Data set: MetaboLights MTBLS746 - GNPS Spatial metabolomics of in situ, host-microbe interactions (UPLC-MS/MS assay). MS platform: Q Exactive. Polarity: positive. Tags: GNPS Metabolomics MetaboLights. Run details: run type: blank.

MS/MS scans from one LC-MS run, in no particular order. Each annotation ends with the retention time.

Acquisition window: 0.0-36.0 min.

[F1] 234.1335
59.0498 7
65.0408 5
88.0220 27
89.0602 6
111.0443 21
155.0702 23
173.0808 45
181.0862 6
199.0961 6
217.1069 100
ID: Composition C10H20NO5+; not identified further. Eluted at 351 s.
Assigned peaks: 217.1069: C10H17O5+ (loss of NH3) | 199.0961: C10H15O4+ (loss of H2O + NH3) | 181.0862: C10H13O3+ (loss of 2 H2O + NH3) | 173.0808: C8H13O4+ (loss of C2H7NO) | 155.0702: C8H11O3+ (loss of C2H9NO2) | 111.0443: C6H7O2+ (loss of C4H13NO3) | 89.0602: C4H9O2+ (loss of C6H11NO3) | 59.0498: C3H7O+ (loss of C7H13NO4)

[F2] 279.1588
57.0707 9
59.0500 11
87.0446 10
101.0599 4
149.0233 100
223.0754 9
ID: C16H23O4+; most likely C16H22O4 as [M+H]+. No structure assigned. Class: Benzene and substituted derivatives. Eluted at 360 s.
Assigned peaks: 149.0233: C8H5O3+ (loss of C8H18O) | 101.0599: C5H9O2+ (loss of C11H14O2) | 87.0446: C4H7O2+ (loss of C12H16O2) | 59.0500: C3H7O+ | 57.0707: C4H9+

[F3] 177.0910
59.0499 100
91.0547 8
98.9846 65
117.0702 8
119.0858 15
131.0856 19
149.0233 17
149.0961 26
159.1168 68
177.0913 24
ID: Composition C11H13O2+; not identified further. Eluted at 374 s.
Assigned peaks: 177.0913: precursor | 149.0961: C10H13O+ (loss of CO) | 131.0856: C10H11+ (loss of CH2O2) | 119.0858: C9H11+ (loss of C2H2O2) | 117.0702: C9H9+ (loss of C2H4O2) | 91.0547: C7H7+ (loss of C4H6O2) | 59.0499: C3H7O+ (loss of C8H6O)
Chance of each structure for C11H12O2 [M+H]+: Cinnamyl acetate, CC(=O)OCC=Cc1ccccc1: 19% | something else: 81%

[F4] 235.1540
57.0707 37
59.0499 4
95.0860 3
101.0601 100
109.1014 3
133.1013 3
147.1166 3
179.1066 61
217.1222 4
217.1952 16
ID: Ion formula probably C11H23O5+. Eluted at 395 s.
Assigned peaks: 101.0601: C5H9O2+ (loss of C6H14O3) | 57.0707: C4H9+ (loss of C7H14O5)

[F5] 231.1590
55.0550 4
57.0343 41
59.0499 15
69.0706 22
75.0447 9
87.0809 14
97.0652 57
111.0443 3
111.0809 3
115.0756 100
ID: Composition C12H23O4+; not identified further. Eluted at 364 s.
Assigned peaks: 115.0756: C6H11O2+ (loss of C6H12O2) | 97.0652: C6H9O+ (loss of C6H14O3) | 87.0809: C5H11O+ (loss of C7H12O3) | 75.0447: C3H7O2+ (loss of C9H16O2) | 69.0706: C5H9+ (loss of C7H14O4) | 59.0499: C3H7O+ (loss of C9H16O3) | 57.0343: C3H5O+ (loss of C9H18O3) | 55.0550: C4H7+ (loss of C8H16O4)

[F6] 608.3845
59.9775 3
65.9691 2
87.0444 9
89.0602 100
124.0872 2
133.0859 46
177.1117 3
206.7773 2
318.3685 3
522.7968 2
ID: C26H54O14, seen as [M+NH4]+; assigned to HO-PEG13-OH, OCCOCCOCCOCCOCCOCCOCCOCCOCCOCCOCCOCCOCCO. Class: Organooxygen compounds. Eluted at 360 s.
Assigned peaks: 133.0859: C6H13O3+ (*CCOCCOCCO) | 89.0602: C4H9O2+ (*CCOCCO) | 87.0444: C4H7O2+
Chance of each structure for C26H54O14 [M+NH4]+: HO-PEG13-OH, OCCOCCOCCOCCOCCOCCOCCOCCOCCOCCOCCOCCOCCO: 96% | something else: 4%

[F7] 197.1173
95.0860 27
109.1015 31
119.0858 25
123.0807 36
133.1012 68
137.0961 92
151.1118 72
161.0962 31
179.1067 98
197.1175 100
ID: Composition C11H17O3+; not identified further. Eluted at 367 s.
Assigned peaks: 197.1175: precursor | 179.1067: C11H15O2+ (loss of H2O) | 161.0962: C11H13O+ (loss of 2 H2O) | 151.1118: C10H15O+ (loss of CH2O2) | 137.0961: C9H13O+ (loss of C2H4O2) | 133.1012: C10H13+ (loss of CH2O2 + H2O) | 123.0807: C8H11O+ (loss of C3H6O2) | 119.0858: C9H11+ (loss of C2H6O3) | 109.1015: C8H13+ (loss of C3H4O3) | 95.0860: C7H11+ (loss of C4H6O3)
Chance of each structure for C11H16O3 [M+H]+: Loliolide, CC1(C)CC(O)CC2(C)OC(=O)C=C12: 18% | something else: 82%

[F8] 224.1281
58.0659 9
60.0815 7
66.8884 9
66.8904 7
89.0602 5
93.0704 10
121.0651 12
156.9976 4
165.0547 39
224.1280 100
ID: Composition C12H18NO3+; not identified further. Eluted at 373 s.
Assigned peaks: 224.1280: precursor | 165.0547: C9H9O3+ (loss of C3H9N) | 121.0651: C8H9O+ (loss of C4H9NO2) | 93.0704: C7H9+ (loss of C5H9NO3) | 60.0815: C3H10N+ (loss of C9H8O3) | 58.0659: C3H8N+ (loss of C9H10O3)

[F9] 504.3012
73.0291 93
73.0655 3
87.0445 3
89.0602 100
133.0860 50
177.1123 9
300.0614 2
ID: C21H46NO12+; most likely C21H42O12 as [M+NH4]+. No structure assigned. Class: Carboxylic acids and derivatives. Eluted at 357 s.
Assigned peaks: 177.1123: C8H17O4+ | 133.0860: C6H13O3+ | 89.0602: C4H9O2+ | 73.0291: C3H5O2+

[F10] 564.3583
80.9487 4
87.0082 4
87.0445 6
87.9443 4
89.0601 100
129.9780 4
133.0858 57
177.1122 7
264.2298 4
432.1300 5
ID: C24H50O13, seen as [M+NH4]+; assigned to dodecaethylene glycol, OCCOCCOCCOCCOCCOCCOCCOCCOCCOCCOCCOCCO. Class: Organooxygen compounds. Eluted at 355 s.
Assigned peaks: 177.1122: C8H17O4+ (*CCOCCOCCOCCO) | 133.0858: C6H13O3+ (*CCOCCOCCO) | 89.0601: C4H9O2+ (*CCOCCO) | 87.0445: C4H7O2+ | 87.0082: C3H3O3+
Chance of each structure for C24H50O13 [M+NH4]+: dodecaethylene glycol, OCCOCCOCCOCCOCCOCCOCCOCCOCCOCCOCCOCCO: 95% | something else: 5%

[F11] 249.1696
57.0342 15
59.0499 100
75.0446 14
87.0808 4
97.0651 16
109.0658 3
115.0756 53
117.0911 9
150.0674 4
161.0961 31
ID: C12H25O5+; most likely C12H24O5 as [M+H]+. No structure assigned. Class: Organooxygen compounds. Eluted at 361 s.
Assigned peaks: 161.0961: C11H13O+ (loss of CH12O4) | 117.0911: C6H13O2+ (loss of C6H12O3) | 115.0756: C6H11O2+ (loss of C6H14O3) | 97.0651: C6H9O+ (loss of C6H16O4) | 75.0446: C3H7O2+ (loss of C9H18O3) | 59.0499: C3H7O+ (loss of C9H18O4) | 57.0342: C3H5O+ (loss of C9H20O4)

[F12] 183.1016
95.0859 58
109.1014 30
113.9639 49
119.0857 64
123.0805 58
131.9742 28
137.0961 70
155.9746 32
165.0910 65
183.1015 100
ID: C10H15O3+; most likely C10H14O3 as [M+H]+. No structure assigned. Eluted at 401 s.
Assigned peaks: 183.1015: precursor | 165.0910: C10H13O2+ (loss of H2O) | 137.0961: C9H13O+ (loss of CH2O2) | 123.0805: C8H11O+ (loss of C2H4O2) | 119.0857: C9H11+ (loss of CH2O2 + H2O) | 109.1014: C8H13+ (loss of C2H2O3) | 95.0859: C7H11+ (loss of C3H4O3)

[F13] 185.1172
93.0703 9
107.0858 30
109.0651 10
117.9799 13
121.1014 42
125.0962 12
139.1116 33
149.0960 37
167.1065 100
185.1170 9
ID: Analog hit: Loliolide | CC1(C)CC(O)CC2(C)OC(=O)C=C12 | [M+H]+ | delta -12.0000 | -C. So [M+H]+ of C10H16O3. The link is tentative. Eluted at 354 s.
Assigned peaks: 185.1170: precursor | 167.1065: C10H15O2+ (loss of H2O) | 149.0960: C10H13O+ (loss of 2 H2O) | 139.1116: C9H15O+ (loss of CH2O2) | 125.0962: C8H13O+ (loss of C2H4O2) | 121.1014: C9H13+ (loss of CH2O2 + H2O) | 109.0651: C7H9O+ (loss of C3H8O2) | 107.0858: C8H11+ (loss of C2H6O3) | 93.0703: C7H9+ (loss of C3H8O3)

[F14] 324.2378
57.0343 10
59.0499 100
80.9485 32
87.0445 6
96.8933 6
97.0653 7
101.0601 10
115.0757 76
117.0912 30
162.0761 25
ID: Composition C15H34NO6+; not identified further. Eluted at 380 s.
Assigned peaks: 162.0761: C6H12NO4+ (loss of C9H22O2) | 117.0912: C6H13O2+ | 115.0757: C6H11O2+ | 101.0601: C5H9O2+ | 97.0653: C6H9O+ | 87.0445: C4H7O2+ | 59.0499: C3H7O+ | 57.0343: C3H5O+

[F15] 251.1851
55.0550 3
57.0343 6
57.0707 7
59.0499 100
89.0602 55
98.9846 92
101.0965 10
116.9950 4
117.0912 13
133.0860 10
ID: C12H27O5+; most likely C12H26O5 as [M+H]+. No structure assigned. Class: Organooxygen compounds. Eluted at 401 s.
Assigned peaks: 133.0860: C6H13O3+ (loss of C6H14O2) | 117.0912: C6H13O2+ (loss of C6H14O3) | 101.0965: C6H13O+ (loss of C6H14O4) | 89.0602: C4H9O2+ (loss of C8H18O3) | 59.0499: C3H7O+ (loss of C9H20O4) | 57.0707: C4H9+ (loss of C8H18O5) | 57.0343: C3H5O+ (loss of C9H22O4)
Chance of each structure for C12H26O5 [M+H]+: Tetrapropylene glycol, CC(O)COC(C)COC(C)COC(C)CO: 46% | 3-[3-[3-(3-hydroxypropoxy)propoxy]propoxy]propan-1-ol, OCCCOCCCOCCCOCCCO: 10% | CC(O)COCC(C)OC(C)COCC(C)O: 6% | CC(O)COC(C)COCC(C)OCC(C)O: 6% | 1-[2-[2-(2-hydroxypropoxy)propoxy]propoxy]propan-2-ol, CC(O)COCC(C)OCC(C)OCC(C)O: 6% | something else: 26%

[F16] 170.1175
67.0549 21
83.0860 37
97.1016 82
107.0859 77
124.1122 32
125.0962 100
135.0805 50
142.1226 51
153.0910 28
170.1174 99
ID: Composition C9H16NO2+; not identified further. Eluted at 363 s.
Assigned peaks: 170.1174: precursor | 153.0910: C9H13O2+ (loss of NH3) | 142.1226: C8H16NO+ (loss of CO) | 135.0805: C9H11O+ (loss of H2O + NH3) | 125.0962: C8H13O+ (loss of CH3NO) | 124.1122: C8H14N+ (loss of CH2O2) | 107.0859: C8H11+ (loss of CH5NO2) | 97.1016: C7H13+ (loss of C2H3NO2) | 83.0860: C6H11+ (loss of C3H5NO2) | 67.0549: C5H7+ (loss of C4H9NO2)
Chance of each structure for C9H17NO3 [M+H-H2O]+: 9-amino-9-oxononanoic acid, NC(=O)CCCCCCCC(=O)O: 10% | something else: 90%
